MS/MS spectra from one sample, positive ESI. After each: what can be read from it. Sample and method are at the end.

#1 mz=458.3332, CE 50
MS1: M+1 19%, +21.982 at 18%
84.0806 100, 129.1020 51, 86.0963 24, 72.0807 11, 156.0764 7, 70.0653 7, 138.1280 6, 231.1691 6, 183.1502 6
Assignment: Ion formula C22H44N5O5+; adduct and structure open. Class: Polypeptides. It comes off at 8.7 min.
Annotated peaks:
- 156.0764 = C6H10N3O2+
- 138.1280 = C9H16N+
- 129.1020 = C6H13N2O+
- 86.0963 = C5H12N+
- 84.0806 = C5H10N+
- 72.0807 = C4H10N+
- 70.0653 = C4H8N+

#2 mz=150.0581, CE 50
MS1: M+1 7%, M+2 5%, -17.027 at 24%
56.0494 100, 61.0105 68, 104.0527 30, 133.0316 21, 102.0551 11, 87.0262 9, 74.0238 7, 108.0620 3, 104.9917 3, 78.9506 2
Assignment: Methionine, C5H11NO2S, [M+H]+, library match (level 2). SMILES O=C(O)C(N)CCSC Stereochemistry is not determined. Class: Organic acids and derivatives > Carboxylic acids and derivatives. It comes off at 8.7 min.
Annotated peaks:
- 133.0316 = C5H9O2S+
- 104.0527 = C4H10NS+
- 102.0551 = C4H8NO2+
- 87.0262 = C4H7S+
- 74.0238 = C2H4NO2+
- 61.0105 = C2H5S+
- 56.0494 = C3H6N+

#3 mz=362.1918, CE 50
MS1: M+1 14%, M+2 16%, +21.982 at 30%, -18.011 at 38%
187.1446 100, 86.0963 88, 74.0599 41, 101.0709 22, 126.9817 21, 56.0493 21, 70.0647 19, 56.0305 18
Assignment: Likely formula C15H27N3O7 ([M+H]+, ion C15H28N3O7+). It comes off at 8.7 min.
Annotated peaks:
- 187.1446 = C9H19N2O2+
- 101.0709 = C4H9N2O+
- 86.0963 = C5H12N+
- 74.0599 = C3H8NO+
- 70.0647 = C4H8N+
- 56.0493 = C3H6N+

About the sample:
Sample origin: Escherichia coli
Mass spectrometer: Thermo Orbitrap Exploris 240
Sample: strain: clinical isolate; material: culture supernatant; time: 4 h; treatment: untreated growth control
Title: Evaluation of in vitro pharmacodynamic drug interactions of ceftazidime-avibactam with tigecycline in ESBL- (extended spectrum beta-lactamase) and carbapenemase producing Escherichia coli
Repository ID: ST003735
